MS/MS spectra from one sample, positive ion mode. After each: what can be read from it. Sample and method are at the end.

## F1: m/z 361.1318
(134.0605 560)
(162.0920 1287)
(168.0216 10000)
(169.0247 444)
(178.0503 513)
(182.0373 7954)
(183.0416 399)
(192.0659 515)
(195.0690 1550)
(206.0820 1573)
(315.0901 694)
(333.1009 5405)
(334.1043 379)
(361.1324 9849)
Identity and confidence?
Ion C19H22ClN2O3+, likely [M+H]+ of C19H21ClN2O3; structure open. RT = 22.0 min.
Candidates for C19H21ClN2O3 [M+H]+, with the chance of each: CCOC(=O)c1ccc(N(C)C(=O)c2ccc(N(C)C)c(Cl)c2)cc1 (in silico) 0.16; none of these 0.84
Annotated peaks: 361.1324 precursor; 333.1009 C17H18ClN2O3+ (C2H4 lost); 206.0820 C11H12NO3+; 195.0690 C10H12ClN2+; 192.0659 C10H10NO3+; 182.0373 C9H9ClNO+; 178.0503 C9H8NO3+; 168.0216 C8H7ClNO+; 162.0920 C10H12NO+; 134.0605 C8H8NO+

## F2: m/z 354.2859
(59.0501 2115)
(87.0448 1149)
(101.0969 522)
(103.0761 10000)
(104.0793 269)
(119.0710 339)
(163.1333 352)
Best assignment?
Ion C17H40NO6+, likely [M+NH4]+ of C17H36O6; structure open. RT = 22.0 min.
Candidates for C17H36O6 [M+NH4]+, with the chance of each: CCCCOCCOCCOCOCCOCCOCCCC 0.25; none of these 0.75
Annotated peaks: 103.0761 C5H11O2+; 101.0969 C6H13O+; 87.0448 C4H7O2+; 59.0501 C3H7O+

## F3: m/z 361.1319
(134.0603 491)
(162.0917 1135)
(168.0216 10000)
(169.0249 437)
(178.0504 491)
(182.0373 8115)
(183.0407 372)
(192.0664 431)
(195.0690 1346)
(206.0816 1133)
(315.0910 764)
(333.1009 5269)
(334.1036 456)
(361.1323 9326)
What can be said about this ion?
Ion C19H22ClN2O3+, likely [M+H]+ of C19H21ClN2O3; structure open. RT = 22.0 min.
Candidates for C19H21ClN2O3 [M+H]+, with the chance of each: CCOC(=O)c1ccc(N(C)C(=O)c2ccc(N(C)C)c(Cl)c2)cc1 (in silico) 0.16; none of these 0.84
Annotated peaks: 361.1323 precursor; 333.1009 C17H18ClN2O3+ (C2H4 lost); 315.0910 C17H16ClN2O2+ (C2H6O lost); 206.0816 C11H12NO3+; 195.0690 C10H12ClN2+; 192.0664 C10H10NO3+; 182.0373 C9H9ClNO+; 178.0504 C9H8NO3+; 168.0216 C8H7ClNO+; 162.0917 C10H12NO+; 134.0603 C8H8NO+

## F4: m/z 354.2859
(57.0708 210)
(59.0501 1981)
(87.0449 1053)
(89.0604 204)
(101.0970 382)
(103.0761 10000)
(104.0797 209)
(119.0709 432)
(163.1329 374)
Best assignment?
Ion C17H40NO6+, likely [M+NH4]+ of C17H36O6; structure open. RT = 22.0 min.
Candidates for C17H36O6 [M+NH4]+, with the chance of each: CCCCOCCOCCOCOCCOCCOCCCC 0.25; none of these 0.75
Annotated peaks: 119.0709 C5H11O3+; 103.0761 C5H11O2+; 87.0449 C4H7O2+; 59.0501 C3H7O+

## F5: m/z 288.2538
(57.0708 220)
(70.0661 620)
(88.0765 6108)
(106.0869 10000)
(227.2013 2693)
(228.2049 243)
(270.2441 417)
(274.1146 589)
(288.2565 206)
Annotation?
Neutral formula C16H33NO3 ([M+H]+); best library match Lauryl diethanolamide, SMILES CCCCCCCCCCCC(=O)N(CCO)CCO. The spectrum does not place double bonds or branches. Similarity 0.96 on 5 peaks. RT = 22.0 min.
Annotated peaks: 288.2565 precursor; 270.2441 C16H32NO2+ (H2O lost); 227.2013 C14H27O2+ (C2H7NO lost); 106.0869 C4H12NO2+; 88.0765 C4H10NO+; 70.0661 C4H8N+

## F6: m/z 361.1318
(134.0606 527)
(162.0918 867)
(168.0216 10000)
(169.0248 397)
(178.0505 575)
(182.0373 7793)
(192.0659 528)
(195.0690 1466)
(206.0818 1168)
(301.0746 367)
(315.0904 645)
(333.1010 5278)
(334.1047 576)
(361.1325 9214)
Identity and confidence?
Ion C19H22ClN2O3+, likely [M+H]+ of C19H21ClN2O3; structure open. RT = 22.0 min.
Candidates for C19H21ClN2O3 [M+H]+, with the chance of each: CCOC(=O)c1ccc(N(C)C(=O)c2ccc(N(C)C)c(Cl)c2)cc1 (in silico) 0.16; none of these 0.84
Annotated peaks: 361.1325 precursor; 333.1010 C17H18ClN2O3+ (C2H4 lost); 315.0904 C17H16ClN2O2+ (C2H6O lost); 206.0818 C11H12NO3+; 195.0690 C10H12ClN2+; 192.0659 C10H10NO3+; 182.0373 C9H9ClNO+; 178.0505 C9H8NO3+; 168.0216 C8H7ClNO+; 162.0918 C10H12NO+; 134.0606 C8H8NO+

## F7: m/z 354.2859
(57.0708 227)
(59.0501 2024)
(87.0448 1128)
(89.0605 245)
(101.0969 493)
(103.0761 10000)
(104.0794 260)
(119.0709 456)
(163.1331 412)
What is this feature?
Ion C17H40NO6+, likely [M+NH4]+ of C17H36O6; structure open. RT = 22.0 min.
Candidates for C17H36O6 [M+NH4]+, with the chance of each: CCCCOCCOCCOCOCCOCCOCCCC 0.25; none of these 0.75
Annotated peaks: 163.1331 C8H19O3+; 119.0709 C5H11O3+; 103.0761 C5H11O2+; 101.0969 C6H13O+; 87.0448 C4H7O2+; 59.0501 C3H7O+

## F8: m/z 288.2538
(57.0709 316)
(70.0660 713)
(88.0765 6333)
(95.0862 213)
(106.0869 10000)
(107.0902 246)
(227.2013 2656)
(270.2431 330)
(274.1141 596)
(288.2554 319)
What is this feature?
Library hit: Lauryl diethanolamide; C16H33NO3; [M+H]+; CCCCCCCCCCCC(=O)N(CCO)CCO. Chain isomers are possible. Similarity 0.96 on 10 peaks. RT = 22.0 min.
Annotated peaks: 288.2554 precursor; 227.2013 C14H27O2+ (C2H7NO lost); 106.0869 C4H12NO2+; 95.0862 C7H11+; 88.0765 C4H10NO+; 70.0660 C4H8N+; 57.0709 C4H9+

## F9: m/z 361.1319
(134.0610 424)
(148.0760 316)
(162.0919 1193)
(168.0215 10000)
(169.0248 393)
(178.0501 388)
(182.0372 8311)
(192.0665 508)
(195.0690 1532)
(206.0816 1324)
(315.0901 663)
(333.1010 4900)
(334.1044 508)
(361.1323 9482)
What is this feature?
Ion C19H22ClN2O3+, likely [M+H]+ of C19H21ClN2O3; structure open. Class: Benzene and substituted derivatives. RT = 22.0 min.
Candidates for C19H21ClN2O3 [M+H]+, with the chance of each: CCOC(=O)c1ccc(N(C)C(=O)c2ccc(N(C)C)c(Cl)c2)cc1 (in silico) 0.16; none of these 0.84
Annotated peaks: 361.1323 precursor; 333.1010 C17H18ClN2O3+ (C2H4 lost); 315.0901 C17H16ClN2O2+ (C2H6O lost); 206.0816 C11H12NO3+; 195.0690 C10H12ClN2+; 192.0665 C10H10NO3+; 182.0372 C9H9ClNO+; 168.0215 C8H7ClNO+; 162.0919 C10H12NO+; 134.0610 C8H8NO+

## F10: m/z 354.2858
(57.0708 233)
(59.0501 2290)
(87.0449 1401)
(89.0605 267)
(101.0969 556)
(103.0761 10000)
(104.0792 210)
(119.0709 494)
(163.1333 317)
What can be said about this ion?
Ion C17H40NO6+, likely [M+NH4]+ of C17H36O6; structure open. RT = 22.0 min.
Candidates for C17H36O6 [M+NH4]+, with the chance of each: CCCCOCCOCCOCOCCOCCOCCCC 0.25; none of these 0.75
Annotated peaks: 119.0709 C5H11O3+; 103.0761 C5H11O2+; 101.0969 C6H13O+; 87.0449 C4H7O2+; 59.0501 C3H7O+

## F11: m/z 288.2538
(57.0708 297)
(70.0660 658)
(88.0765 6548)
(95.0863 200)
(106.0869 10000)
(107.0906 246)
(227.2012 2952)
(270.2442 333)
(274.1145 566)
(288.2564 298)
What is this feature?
[M+H]+ of Lauryl diethanolamide (C16H33NO3); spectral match. CCCCCCCCCCCC(=O)N(CCO)CCO Chain, branch and double-bond positions are not determined. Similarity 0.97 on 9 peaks. RT = 22.0 min.
Annotated peaks: 288.2564 precursor; 270.2442 C16H32NO2+ (H2O lost); 227.2012 C14H27O2+ (C2H7NO lost); 106.0869 C4H12NO2+; 95.0863 C7H11+; 88.0765 C4H10NO+; 70.0660 C4H8N+

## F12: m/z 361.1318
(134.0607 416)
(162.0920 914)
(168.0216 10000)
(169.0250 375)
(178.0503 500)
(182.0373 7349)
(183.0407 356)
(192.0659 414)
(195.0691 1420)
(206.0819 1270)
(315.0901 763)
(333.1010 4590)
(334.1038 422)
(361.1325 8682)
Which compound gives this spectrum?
Ion C19H22ClN2O3+, likely [M+H]+ of C19H21ClN2O3; structure open. RT = 22.0 min.
Candidates for C19H21ClN2O3 [M+H]+, with the chance of each: CCOC(=O)c1ccc(N(C)C(=O)c2ccc(N(C)C)c(Cl)c2)cc1 (in silico) 0.16; none of these 0.84
Annotated peaks: 361.1325 precursor; 333.1010 C17H18ClN2O3+ (C2H4 lost); 315.0901 C17H16ClN2O2+ (C2H6O lost); 206.0819 C11H12NO3+; 195.0691 C10H12ClN2+; 192.0659 C10H10NO3+; 182.0373 C9H9ClNO+; 178.0503 C9H8NO3+; 168.0216 C8H7ClNO+; 162.0920 C10H12NO+; 134.0607 C8H8NO+

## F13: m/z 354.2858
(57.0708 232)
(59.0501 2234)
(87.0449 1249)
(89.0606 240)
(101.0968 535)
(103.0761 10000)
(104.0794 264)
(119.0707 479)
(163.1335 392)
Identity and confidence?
Ion C17H40NO6+, likely [M+NH4]+ of C17H36O6; structure open. RT = 22.0 min.
Candidates for C17H36O6 [M+NH4]+, with the chance of each: CCCCOCCOCCOCOCCOCCOCCCC 0.25; none of these 0.75
Annotated peaks: 119.0707 C5H11O3+; 103.0761 C5H11O2+; 101.0968 C6H13O+; 87.0449 C4H7O2+; 59.0501 C3H7O+

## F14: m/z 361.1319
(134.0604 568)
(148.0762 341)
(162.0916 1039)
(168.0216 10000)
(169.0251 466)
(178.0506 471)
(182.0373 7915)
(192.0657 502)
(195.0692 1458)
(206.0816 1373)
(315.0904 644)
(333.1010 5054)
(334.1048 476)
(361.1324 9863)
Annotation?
Ion C19H22ClN2O3+, likely [M+H]+ of C19H21ClN2O3; structure open. RT = 22.0 min.
Candidates for C19H21ClN2O3 [M+H]+, with the chance of each: CCOC(=O)c1ccc(N(C)C(=O)c2ccc(N(C)C)c(Cl)c2)cc1 (in silico) 0.16; none of these 0.84
Annotated peaks: 361.1324 precursor; 333.1010 C17H18ClN2O3+ (C2H4 lost); 315.0904 C17H16ClN2O2+ (C2H6O lost); 206.0816 C11H12NO3+; 195.0692 C10H12ClN2+; 192.0657 C10H10NO3+; 182.0373 C9H9ClNO+; 178.0506 C9H8NO3+; 168.0216 C8H7ClNO+; 162.0916 C10H12NO+; 134.0604 C8H8NO+

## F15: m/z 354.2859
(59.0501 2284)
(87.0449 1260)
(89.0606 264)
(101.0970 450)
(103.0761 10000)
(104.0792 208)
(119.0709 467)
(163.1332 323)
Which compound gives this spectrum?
Ion C17H40NO6+, likely [M+NH4]+ of C17H36O6; structure open. Class: Organooxygen compounds. RT = 22.0 min.
Candidates for C17H36O6 [M+NH4]+, with the chance of each: CCCCOCCOCCOCOCCOCCOCCCC 0.25; none of these 0.75
Annotated peaks: 119.0709 C5H11O3+; 103.0761 C5H11O2+; 101.0970 C6H13O+; 87.0449 C4H7O2+; 59.0501 C3H7O+

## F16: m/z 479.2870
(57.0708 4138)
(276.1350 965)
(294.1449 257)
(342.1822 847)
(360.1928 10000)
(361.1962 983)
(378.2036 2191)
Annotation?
No annotation. RT = 22.0 min

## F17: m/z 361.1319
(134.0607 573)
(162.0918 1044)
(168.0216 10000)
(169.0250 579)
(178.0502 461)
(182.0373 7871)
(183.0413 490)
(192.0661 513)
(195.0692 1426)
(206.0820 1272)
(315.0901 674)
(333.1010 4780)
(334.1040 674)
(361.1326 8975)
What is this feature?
Ion C19H22ClN2O3+, likely [M+H]+ of C19H21ClN2O3; structure open. RT = 22.1 min.
Candidates for C19H21ClN2O3 [M+H]+, with the chance of each: CCOC(=O)c1ccc(N(C)C(=O)c2ccc(N(C)C)c(Cl)c2)cc1 (in silico) 0.16; none of these 0.84
Annotated peaks: 361.1326 precursor; 333.1010 C17H18ClN2O3+ (C2H4 lost); 206.0820 C11H12NO3+; 195.0692 C10H12ClN2+; 192.0661 C10H10NO3+; 182.0373 C9H9ClNO+; 178.0502 C9H8NO3+; 168.0216 C8H7ClNO+; 162.0918 C10H12NO+; 134.0607 C8H8NO+

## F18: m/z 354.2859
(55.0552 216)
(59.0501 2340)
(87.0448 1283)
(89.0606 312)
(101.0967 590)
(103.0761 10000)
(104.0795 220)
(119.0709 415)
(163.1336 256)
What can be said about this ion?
Ion C17H40NO6+, likely [M+NH4]+ of C17H36O6; structure open. RT = 22.1 min.
Candidates for C17H36O6 [M+NH4]+, with the chance of each: CCCCOCCOCCOCOCCOCCOCCCC 0.25; none of these 0.75
Annotated peaks: 119.0709 C5H11O3+; 103.0761 C5H11O2+; 101.0967 C6H13O+; 87.0448 C4H7O2+; 59.0501 C3H7O+

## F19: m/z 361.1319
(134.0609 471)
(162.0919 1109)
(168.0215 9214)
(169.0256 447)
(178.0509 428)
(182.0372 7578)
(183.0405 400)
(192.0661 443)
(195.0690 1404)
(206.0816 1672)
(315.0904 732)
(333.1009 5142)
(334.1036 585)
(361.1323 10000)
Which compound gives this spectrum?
Ion C19H22ClN2O3+, likely [M+H]+ of C19H21ClN2O3; structure open. RT = 22.1 min.
Candidates for C19H21ClN2O3 [M+H]+, with the chance of each: CCOC(=O)c1ccc(N(C)C(=O)c2ccc(N(C)C)c(Cl)c2)cc1 (in silico) 0.16; none of these 0.84
Annotated peaks: 361.1323 precursor; 333.1009 C17H18ClN2O3+ (C2H4 lost); 315.0904 C17H16ClN2O2+ (C2H6O lost); 206.0816 C11H12NO3+; 195.0690 C10H12ClN2+; 192.0661 C10H10NO3+; 182.0372 C9H9ClNO+; 178.0509 C9H8NO3+; 168.0215 C8H7ClNO+; 162.0919 C10H12NO+; 134.0609 C8H8NO+

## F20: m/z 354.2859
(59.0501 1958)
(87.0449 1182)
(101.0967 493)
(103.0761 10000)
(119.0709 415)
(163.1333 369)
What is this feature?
Ion C17H40NO6+, likely [M+NH4]+ of C17H36O6; structure open. RT = 22.1 min.
Candidates for C17H36O6 [M+NH4]+, with the chance of each: CCCCOCCOCCOCOCCOCCOCCCC 0.25; none of these 0.75
Annotated peaks: 119.0709 C5H11O3+; 103.0761 C5H11O2+; 101.0967 C6H13O+; 87.0449 C4H7O2+; 59.0501 C3H7O+

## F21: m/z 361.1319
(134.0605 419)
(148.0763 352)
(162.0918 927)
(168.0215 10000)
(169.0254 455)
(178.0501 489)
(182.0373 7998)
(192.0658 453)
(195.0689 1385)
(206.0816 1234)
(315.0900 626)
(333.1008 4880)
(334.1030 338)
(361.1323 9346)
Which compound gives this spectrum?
Ion C19H22ClN2O3+, likely [M+H]+ of C19H21ClN2O3; structure open. RT = 22.1 min.
Candidates for C19H21ClN2O3 [M+H]+, with the chance of each: CCOC(=O)c1ccc(N(C)C(=O)c2ccc(N(C)C)c(Cl)c2)cc1 (in silico) 0.16; none of these 0.84
Annotated peaks: 361.1323 precursor; 333.1008 C17H18ClN2O3+ (C2H4 lost); 206.0816 C11H12NO3+; 195.0689 C10H12ClN2+; 192.0658 C10H10NO3+; 182.0373 C9H9ClNO+; 178.0501 C9H8NO3+; 168.0215 C8H7ClNO+; 162.0918 C10H12NO+; 134.0605 C8H8NO+

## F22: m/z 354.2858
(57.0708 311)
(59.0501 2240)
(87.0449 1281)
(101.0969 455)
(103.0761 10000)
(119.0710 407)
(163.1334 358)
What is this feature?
Ion C17H40NO6+, likely [M+NH4]+ of C17H36O6; structure open. Class: Organooxygen compounds. RT = 22.1 min.
Candidates for C17H36O6 [M+NH4]+, with the chance of each: CCCCOCCOCCOCOCCOCCOCCCC 0.25; none of these 0.75
Annotated peaks: 119.0710 C5H11O3+; 103.0761 C5H11O2+; 101.0969 C6H13O+; 87.0449 C4H7O2+; 59.0501 C3H7O+

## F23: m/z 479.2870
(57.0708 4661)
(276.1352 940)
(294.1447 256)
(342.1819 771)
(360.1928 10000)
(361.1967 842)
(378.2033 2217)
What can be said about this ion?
Formula only (level 4): C25H39FN4O2S, [M+H]+. RT = 22.1 min.
Annotated peaks: 378.2033 C20H29FN3OS+; 360.1928 C20H27FN3S+; 57.0708 C4H9+

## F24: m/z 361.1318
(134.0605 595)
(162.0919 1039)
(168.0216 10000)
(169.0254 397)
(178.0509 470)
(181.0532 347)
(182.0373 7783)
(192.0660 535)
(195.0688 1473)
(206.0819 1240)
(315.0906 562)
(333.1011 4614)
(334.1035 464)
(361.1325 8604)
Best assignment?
Ion C19H22ClN2O3+, likely [M+H]+ of C19H21ClN2O3; structure open. RT = 22.1 min.
Candidates for C19H21ClN2O3 [M+H]+, with the chance of each: CCOC(=O)c1ccc(N(C)C(=O)c2ccc(N(C)C)c(Cl)c2)cc1 (in silico) 0.16; none of these 0.84
Annotated peaks: 361.1325 precursor; 333.1011 C17H18ClN2O3+ (C2H4 lost); 315.0906 C17H16ClN2O2+ (C2H6O lost); 206.0819 C11H12NO3+; 195.0688 C10H12ClN2+; 192.0660 C10H10NO3+; 182.0373 C9H9ClNO+; 178.0509 C9H8NO3+; 168.0216 C8H7ClNO+; 162.0919 C10H12NO+; 134.0605 C8H8NO+

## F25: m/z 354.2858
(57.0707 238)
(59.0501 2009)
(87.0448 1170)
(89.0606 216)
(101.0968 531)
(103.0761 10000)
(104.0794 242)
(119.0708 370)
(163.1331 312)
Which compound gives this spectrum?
Ion C17H40NO6+, likely [M+NH4]+ of C17H36O6; structure open. RT = 22.1 min.
Candidates for C17H36O6 [M+NH4]+, with the chance of each: CCCCOCCOCCOCOCCOCCOCCCC 0.25; none of these 0.75
Annotated peaks: 103.0761 C5H11O2+; 101.0968 C6H13O+; 87.0448 C4H7O2+; 59.0501 C3H7O+

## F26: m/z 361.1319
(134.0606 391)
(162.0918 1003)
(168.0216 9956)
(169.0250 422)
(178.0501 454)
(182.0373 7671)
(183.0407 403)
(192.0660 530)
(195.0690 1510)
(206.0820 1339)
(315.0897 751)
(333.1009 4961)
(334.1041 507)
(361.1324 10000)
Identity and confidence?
Ion C19H22ClN2O3+, likely [M+H]+ of C19H21ClN2O3; structure open. RT = 22.1 min.
Candidates for C19H21ClN2O3 [M+H]+, with the chance of each: CCOC(=O)c1ccc(N(C)C(=O)c2ccc(N(C)C)c(Cl)c2)cc1 (in silico) 0.16; none of these 0.84
Annotated peaks: 361.1324 precursor; 333.1009 C17H18ClN2O3+ (C2H4 lost); 206.0820 C11H12NO3+; 195.0690 C10H12ClN2+; 192.0660 C10H10NO3+; 182.0373 C9H9ClNO+; 178.0501 C9H8NO3+; 168.0216 C8H7ClNO+; 162.0918 C10H12NO+

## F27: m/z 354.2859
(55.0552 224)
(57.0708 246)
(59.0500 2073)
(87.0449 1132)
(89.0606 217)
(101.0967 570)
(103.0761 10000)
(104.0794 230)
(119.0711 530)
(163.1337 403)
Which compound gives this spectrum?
Ion C17H40NO6+, likely [M+NH4]+ of C17H36O6; structure open. RT = 22.1 min.
Candidates for C17H36O6 [M+NH4]+, with the chance of each: CCCCOCCOCCOCOCCOCCOCCCC 0.25; none of these 0.75
Annotated peaks: 163.1337 C8H19O3+; 119.0711 C5H11O3+; 103.0761 C5H11O2+; 101.0967 C6H13O+; 87.0449 C4H7O2+; 59.0500 C3H7O+

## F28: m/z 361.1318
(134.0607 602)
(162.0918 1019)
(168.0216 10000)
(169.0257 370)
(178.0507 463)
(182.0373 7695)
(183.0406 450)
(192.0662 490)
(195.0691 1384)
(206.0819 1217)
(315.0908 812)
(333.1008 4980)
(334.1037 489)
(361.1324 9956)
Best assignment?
Ion C19H22ClN2O3+, likely [M+H]+ of C19H21ClN2O3; structure open. RT = 22.1 min.
Candidates for C19H21ClN2O3 [M+H]+, with the chance of each: CCOC(=O)c1ccc(N(C)C(=O)c2ccc(N(C)C)c(Cl)c2)cc1 (in silico) 0.16; none of these 0.84
Annotated peaks: 361.1324 precursor; 333.1008 C17H18ClN2O3+ (C2H4 lost); 315.0908 C17H16ClN2O2+ (C2H6O lost); 206.0819 C11H12NO3+; 195.0691 C10H12ClN2+; 192.0662 C10H10NO3+; 182.0373 C9H9ClNO+; 178.0507 C9H8NO3+; 168.0216 C8H7ClNO+; 162.0918 C10H12NO+; 134.0607 C8H8NO+

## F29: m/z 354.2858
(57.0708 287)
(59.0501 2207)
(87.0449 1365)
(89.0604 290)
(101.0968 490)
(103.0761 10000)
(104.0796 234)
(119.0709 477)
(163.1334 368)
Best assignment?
Ion C17H40NO6+, likely [M+NH4]+ of C17H36O6; structure open. Class: Organooxygen compounds. RT = 22.1 min.
Candidates for C17H36O6 [M+NH4]+, with the chance of each: CCCCOCCOCCOCOCCOCCOCCCC 0.25; none of these 0.75
Annotated peaks: 119.0709 C5H11O3+; 103.0761 C5H11O2+; 101.0968 C6H13O+; 87.0449 C4H7O2+; 59.0501 C3H7O+

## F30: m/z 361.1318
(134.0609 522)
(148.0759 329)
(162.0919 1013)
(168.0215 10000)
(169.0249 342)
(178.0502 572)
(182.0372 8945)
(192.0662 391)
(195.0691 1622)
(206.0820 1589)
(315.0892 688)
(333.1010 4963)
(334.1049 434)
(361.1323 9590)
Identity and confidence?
Ion C19H22ClN2O3+, likely [M+H]+ of C19H21ClN2O3; structure open. RT = 22.1 min.
Candidates for C19H21ClN2O3 [M+H]+, with the chance of each: CCOC(=O)c1ccc(N(C)C(=O)c2ccc(N(C)C)c(Cl)c2)cc1 (in silico) 0.16; none of these 0.84
Annotated peaks: 361.1323 precursor; 333.1010 C17H18ClN2O3+ (C2H4 lost); 206.0820 C11H12NO3+; 195.0691 C10H12ClN2+; 182.0372 C9H9ClNO+; 178.0502 C9H8NO3+; 168.0215 C8H7ClNO+; 162.0919 C10H12NO+; 134.0609 C8H8NO+

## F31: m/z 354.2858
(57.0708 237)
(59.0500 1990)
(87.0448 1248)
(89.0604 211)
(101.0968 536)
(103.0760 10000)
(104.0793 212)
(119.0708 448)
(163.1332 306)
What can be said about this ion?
Ion C17H40NO6+, likely [M+NH4]+ of C17H36O6; structure open. RT = 22.1 min.
Candidates for C17H36O6 [M+NH4]+, with the chance of each: CCCCOCCOCCOCOCCOCCOCCCC 0.25; none of these 0.75
Annotated peaks: 119.0708 C5H11O3+; 103.0760 C5H11O2+; 101.0968 C6H13O+; 87.0448 C4H7O2+; 59.0500 C3H7O+

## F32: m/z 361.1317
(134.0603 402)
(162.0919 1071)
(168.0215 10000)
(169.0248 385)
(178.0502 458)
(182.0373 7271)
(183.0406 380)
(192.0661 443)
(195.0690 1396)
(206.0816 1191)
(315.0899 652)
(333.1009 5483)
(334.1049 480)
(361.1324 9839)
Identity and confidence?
Ion C19H22ClN2O3+, likely [M+H]+ of C19H21ClN2O3; structure open. RT = 22.1 min.
Candidates for C19H21ClN2O3 [M+H]+, with the chance of each: CCOC(=O)c1ccc(N(C)C(=O)c2ccc(N(C)C)c(Cl)c2)cc1 (in silico) 0.16; none of these 0.84
Annotated peaks: 361.1324 precursor; 333.1009 C17H18ClN2O3+ (C2H4 lost); 206.0816 C11H12NO3+; 195.0690 C10H12ClN2+; 192.0661 C10H10NO3+; 182.0373 C9H9ClNO+; 178.0502 C9H8NO3+; 168.0215 C8H7ClNO+; 162.0919 C10H12NO+; 134.0603 C8H8NO+

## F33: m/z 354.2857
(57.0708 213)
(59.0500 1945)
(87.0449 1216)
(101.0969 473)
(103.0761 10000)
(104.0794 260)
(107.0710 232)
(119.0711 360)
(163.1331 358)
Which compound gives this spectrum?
Ion C17H40NO6+, likely [M+NH4]+ of C17H36O6; structure open. RT = 22.1 min.
Candidates for C17H36O6 [M+NH4]+, with the chance of each: CCCCOCCOCCOCOCCOCCOCCCC 0.25; none of these 0.75
Annotated peaks: 103.0761 C5H11O2+; 101.0969 C6H13O+; 87.0449 C4H7O2+; 59.0500 C3H7O+

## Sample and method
Source given for the study: environmental samples
Sample metadata: method: hydroxyl derivatization; material: fracking fluid
Title: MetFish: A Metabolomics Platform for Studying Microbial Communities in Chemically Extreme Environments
